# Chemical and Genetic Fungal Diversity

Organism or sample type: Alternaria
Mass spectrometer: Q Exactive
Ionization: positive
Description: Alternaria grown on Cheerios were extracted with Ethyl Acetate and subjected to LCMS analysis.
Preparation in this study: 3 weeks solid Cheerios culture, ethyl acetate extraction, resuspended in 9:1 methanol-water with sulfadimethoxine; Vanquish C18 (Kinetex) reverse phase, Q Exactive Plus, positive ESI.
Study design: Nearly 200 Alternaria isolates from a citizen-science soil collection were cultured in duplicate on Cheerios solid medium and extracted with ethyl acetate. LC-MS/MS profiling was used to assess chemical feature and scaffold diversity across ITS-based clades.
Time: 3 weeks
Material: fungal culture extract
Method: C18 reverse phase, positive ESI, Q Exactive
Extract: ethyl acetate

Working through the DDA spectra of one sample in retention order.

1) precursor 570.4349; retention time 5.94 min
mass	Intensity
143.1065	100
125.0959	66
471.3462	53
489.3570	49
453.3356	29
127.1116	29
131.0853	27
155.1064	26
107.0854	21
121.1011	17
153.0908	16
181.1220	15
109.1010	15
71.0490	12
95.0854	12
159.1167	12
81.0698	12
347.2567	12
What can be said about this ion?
C32H60NO7+; most likely C32H56O7 as [M+NH4]+. No structure assigned. Class: Prenol lipids. Estimated probability 0.95.
Peak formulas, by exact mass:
71.0490: C4H7O+
81.0698: C6H9+
95.0854: C7H11+
107.0854: C8H11+
109.1010: C8H13+
125.0959: C8H13O+
127.1116: C8H15O+
131.0853: C10H11+
143.1065: C8H15O2+
153.0908: C9H13O2+
155.1064: C9H15O2+
159.1167: C12H15+
181.1220: C11H17O2+
453.3356: C30H45O3+ (C2H15NO4 lost)
471.3462: C30H47O4+ (C2H13NO3 lost)
489.3570: C30H49O5+ (C2H11NO2 lost)

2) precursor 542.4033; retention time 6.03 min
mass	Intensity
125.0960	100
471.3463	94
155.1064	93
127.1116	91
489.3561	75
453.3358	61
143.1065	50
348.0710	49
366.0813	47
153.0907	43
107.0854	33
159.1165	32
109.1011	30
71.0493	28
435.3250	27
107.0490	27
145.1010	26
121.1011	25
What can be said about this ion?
C30H56NO7+; most likely C30H52O7 as [M+NH4]+. No structure assigned. Class: Prenol lipids. Estimated probability 0.98.
Peak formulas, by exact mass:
71.0493: C4H7O+
107.0490: C7H7O+
107.0854: C8H11+
109.1011: C8H13+
125.0960: C8H13O+
127.1116: C8H15O+
143.1065: C8H15O2+
145.1010: C11H13+
153.0907: C9H13O2+
155.1064: C9H15O2+
159.1165: C12H15+
453.3358: C30H45O3+ (H11NO4 lost)
471.3463: C30H47O4+ (H9NO3 lost)
489.3561: C30H49O5+ (2 H2O + NH3 lost)
Chance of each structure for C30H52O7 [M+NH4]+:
Pseudodehydrothyrsiferol, C=C(CCC(O)C1(C)CCC(C(C)(C)O)O1)C1CCC2OC(C3(C)CCC(C(C)(C)O)O3)CCC2(C)O1, p=21%
CC(CO)C1CCC(C)(C2CCC(C)(C3CCC(C4(C)CCC(C5(C)CCC(C(C)(C)O)O5)O4)O3)O2)O1, p=7%
none of these, p=72%

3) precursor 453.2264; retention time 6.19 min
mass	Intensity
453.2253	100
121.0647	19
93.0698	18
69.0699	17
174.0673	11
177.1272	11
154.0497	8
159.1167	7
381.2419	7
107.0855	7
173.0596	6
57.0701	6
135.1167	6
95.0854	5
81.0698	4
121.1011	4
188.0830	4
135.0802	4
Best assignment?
Ion formula probably C27H33O6+. Estimated probability 0.82.
Peak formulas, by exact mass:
57.0701: C4H9+
69.0699: C5H9+
81.0698: C6H9+
93.0698: C7H9+
95.0854: C7H11+
107.0855: C8H11+
121.0647: C8H9O+
135.0802: C9H11O+
135.1167: C10H15+
159.1167: C12H15+
173.0596: C11H9O2+
174.0673: C11H10O2+•
177.1272: C12H17O+
188.0830: C12H12O2+•
381.2419: C25H33O3+ (C2O3 lost)
453.2253: C27H33O6+ (precursor)

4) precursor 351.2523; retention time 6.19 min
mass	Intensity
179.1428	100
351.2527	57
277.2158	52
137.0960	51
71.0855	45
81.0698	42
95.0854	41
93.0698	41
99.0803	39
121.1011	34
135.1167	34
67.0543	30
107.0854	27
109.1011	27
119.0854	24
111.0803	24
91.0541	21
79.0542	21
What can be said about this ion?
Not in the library, but it fragments like FA 18:3;O offset by +56.0262 = +C3H4O. Formula C21H34O4, [M+H]+. Treat the relationship as a lead only.
Peak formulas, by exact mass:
67.0543: C5H7+
71.0855: C5H11+
79.0542: C6H7+
81.0698: C6H9+
91.0541: C7H7+
93.0698: C7H9+
95.0854: C7H11+
99.0803: C6H11O+
107.0854: C8H11+
109.1011: C8H13+
111.0803: C7H11O+
119.0854: C9H11+
135.1167: C10H15+
137.0960: C9H13O+
179.1428: C12H19O+ (C9H16O3 lost)
277.2158: C18H29O2+ (C3H6O2 lost)
351.2527: C21H35O4+ (precursor)

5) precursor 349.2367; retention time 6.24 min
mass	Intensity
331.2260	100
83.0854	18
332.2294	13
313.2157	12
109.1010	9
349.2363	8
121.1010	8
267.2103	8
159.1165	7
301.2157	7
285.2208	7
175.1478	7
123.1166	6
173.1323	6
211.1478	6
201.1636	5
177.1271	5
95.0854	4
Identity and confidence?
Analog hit: aphidicolin | CC1(CO)C(O)CCC2(C)C1CCC1CC3CC12CCC3(O)CO | [M+H-H2O]+ | delta +27.9949 | +CO. Ion formula C21H33O4+. The formula is firmer than the structure.
Peak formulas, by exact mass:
95.0854: C7H11+
109.1010: C8H13+
123.1166: C9H15+
159.1165: C12H15+ (C9H18O4 lost)
173.1323: C13H17+ (C8H16O4 lost)
175.1478: C13H19+ (C8H14O4 lost)
177.1271: C12H17O+ (C9H16O3 lost)
201.1636: C15H21+ (C6H12O4 lost)
267.2103: C20H27+ (CH6O4 lost)
285.2208: C20H29O+ (CH2O2 + H2O lost)
301.2157: C20H29O2+ (CH4O2 lost)
313.2157: C21H29O2+ (2 H2O lost)
331.2260: C21H31O3+ (H2O lost)
349.2363: C21H33O4+ (precursor)

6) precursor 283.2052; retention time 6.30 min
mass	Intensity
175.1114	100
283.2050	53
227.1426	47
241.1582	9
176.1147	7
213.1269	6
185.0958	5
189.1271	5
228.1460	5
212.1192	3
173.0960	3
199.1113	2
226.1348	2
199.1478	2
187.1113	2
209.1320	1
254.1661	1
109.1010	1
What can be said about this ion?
Ion formula C20H27O+; adduct and structure open. Estimated probability 1.00.
Peak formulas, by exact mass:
175.1114: C12H15O+ (C8H12 lost)
185.0958: C13H13O+ (C7H14 lost)
189.1271: C13H17O+ (C7H10 lost)
213.1269: C15H17O+ (C5H10 lost)
227.1426: C16H19O+ (C4H8 lost)
241.1582: C17H21O+ (C3H6 lost)
283.2050: C20H27O+ (precursor)

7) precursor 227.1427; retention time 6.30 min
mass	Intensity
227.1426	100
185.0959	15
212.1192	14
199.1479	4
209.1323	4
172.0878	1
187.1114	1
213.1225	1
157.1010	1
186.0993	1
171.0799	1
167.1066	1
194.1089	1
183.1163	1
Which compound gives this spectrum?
Ion formula C16H19O+; adduct and structure open. Estimated probability 1.00.
Peak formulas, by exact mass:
157.1010: C12H13+ (C4H6O lost)
171.0799: C12H11O+ (C4H8 lost)
185.0959: C13H13O+ (C3H6 lost)
187.1114: C13H15O+ (C3H4 lost)
199.1479: C15H19+ (CO lost)
209.1323: C16H17+ (H2O lost)
212.1192: C15H16O+•
227.1426: C16H19O+ (precursor)

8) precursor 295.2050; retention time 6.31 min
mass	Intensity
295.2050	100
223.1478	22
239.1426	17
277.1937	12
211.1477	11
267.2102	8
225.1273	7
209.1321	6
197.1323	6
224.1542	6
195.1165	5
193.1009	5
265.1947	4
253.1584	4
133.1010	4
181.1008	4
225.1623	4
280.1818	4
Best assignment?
Ion formula C21H27O+; adduct and structure open. Estimated probability 0.94.
Peak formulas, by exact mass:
133.1010: C10H13+ (C11H14O lost)
181.1008: C14H13+ (C7H14O lost)
193.1009: C15H13+ (C6H14O lost)
195.1165: C15H15+ (C6H12O lost)
197.1323: C15H17+ (C6H10O lost)
209.1321: C16H17+ (C5H10O lost)
211.1477: C16H19+ (C5H8O lost)
223.1478: C17H19+ (C4H8O lost)
225.1273: C16H17O+ (C5H10 lost)
239.1426: C17H19O+ (C4H8 lost)
253.1584: C18H21O+ (C3H6 lost)
265.1947: C20H25+ (CH2O lost)
267.2102: C20H27+ (CO lost)
277.1937: C21H25+ (H2O lost)
280.1818: C20H24O+•
295.2050: C21H27O+ (precursor)

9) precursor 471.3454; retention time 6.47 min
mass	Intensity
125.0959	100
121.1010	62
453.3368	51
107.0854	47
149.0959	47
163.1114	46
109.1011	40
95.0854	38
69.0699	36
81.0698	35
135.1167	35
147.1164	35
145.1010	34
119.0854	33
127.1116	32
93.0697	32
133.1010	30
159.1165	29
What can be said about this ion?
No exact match. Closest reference: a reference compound, CC1(C(=O)O)CCC2(C)CCC3(C)C(=C2C1)CC(=O)C1C2(C)CCC(=O)C(C)(C)C2CCC13C ([M+H]+ 469.3312), shifted by +2.0157 (+H2). Likely C30H46O4, observed as [M+H]+. The scaffold is a hypothesis.
Peak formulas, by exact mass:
69.0699: C5H9+
81.0698: C6H9+
93.0697: C7H9+
95.0854: C7H11+
107.0854: C8H11+
109.1011: C8H13+
119.0854: C9H11+
125.0959: C8H13O+
133.1010: C10H13+
135.1167: C10H15+
145.1010: C11H13+
147.1164: C11H15+
149.0959: C10H13O+
159.1165: C12H15+
163.1114: C11H15O+
453.3368: C30H45O3+ (H2O lost)

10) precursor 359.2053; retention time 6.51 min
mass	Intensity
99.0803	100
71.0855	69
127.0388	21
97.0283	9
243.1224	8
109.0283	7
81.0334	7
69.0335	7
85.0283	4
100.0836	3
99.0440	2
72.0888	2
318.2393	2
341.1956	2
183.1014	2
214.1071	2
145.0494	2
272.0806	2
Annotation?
Ion formula C18H31O7+; adduct and structure open. Estimated probability 0.99.
Peak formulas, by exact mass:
69.0335: C4H5O+
71.0855: C5H11+
81.0334: C5H5O+
97.0283: C5H5O2+
99.0803: C6H11O+
109.0283: C6H5O2+
127.0388: C6H7O3+
243.1224: C12H19O5+ (C6H12O2 lost)

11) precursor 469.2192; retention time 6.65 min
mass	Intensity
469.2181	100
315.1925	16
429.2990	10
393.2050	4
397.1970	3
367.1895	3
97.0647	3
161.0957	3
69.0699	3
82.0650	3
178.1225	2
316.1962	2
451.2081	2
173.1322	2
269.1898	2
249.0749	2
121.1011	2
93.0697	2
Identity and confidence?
C25H34NaO7+; most likely C25H34O7 as [M+Na]+. No structure assigned. Estimated probability 0.92.
Peak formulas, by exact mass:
69.0699: C5H9+
93.0697: C7H9+
97.0647: C6H9O+
161.0957: C11H13O+
173.1322: C13H17+
249.0749: C13H13O5+
269.1898: C19H25O+
315.1925: C18H28NaO3+ (C7H6O4 lost)
367.1895: C23H27O4+ (C2H7NaO3 lost)
393.2050: C25H29O4+ (H5NaO3 lost)
397.1970: C22H30NaO5+ (C3H4O2 lost)
451.2081: C25H32NaO6+ (H2O lost)
469.2181: C25H34NaO7+ (precursor)

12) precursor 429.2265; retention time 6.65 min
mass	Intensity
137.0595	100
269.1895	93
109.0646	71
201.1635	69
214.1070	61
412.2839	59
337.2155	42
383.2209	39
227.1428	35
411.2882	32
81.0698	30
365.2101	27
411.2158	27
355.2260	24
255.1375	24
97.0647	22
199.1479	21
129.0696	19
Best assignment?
Ion formula C25H33O6+; adduct and structure open. Estimated probability 0.97.
Peak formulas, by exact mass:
81.0698: C6H9+
97.0647: C6H9O+
109.0646: C7H9O+
129.0696: C10H9+
137.0595: C8H9O2+
199.1479: C15H19+
201.1635: C15H21+
227.1428: C16H19O+
255.1375: C17H19O2+ (C8H14O4 lost)
269.1895: C19H25O+ (C6H8O5 lost)
337.2155: C23H29O2+ (C2H4O4 lost)
355.2260: C23H31O3+ (C2H2O3 lost)
365.2101: C24H29O3+ (CH2O2 + H2O lost)
383.2209: C24H31O4+ (CH2O2 lost)
411.2158: C25H31O5+ (H2O lost)
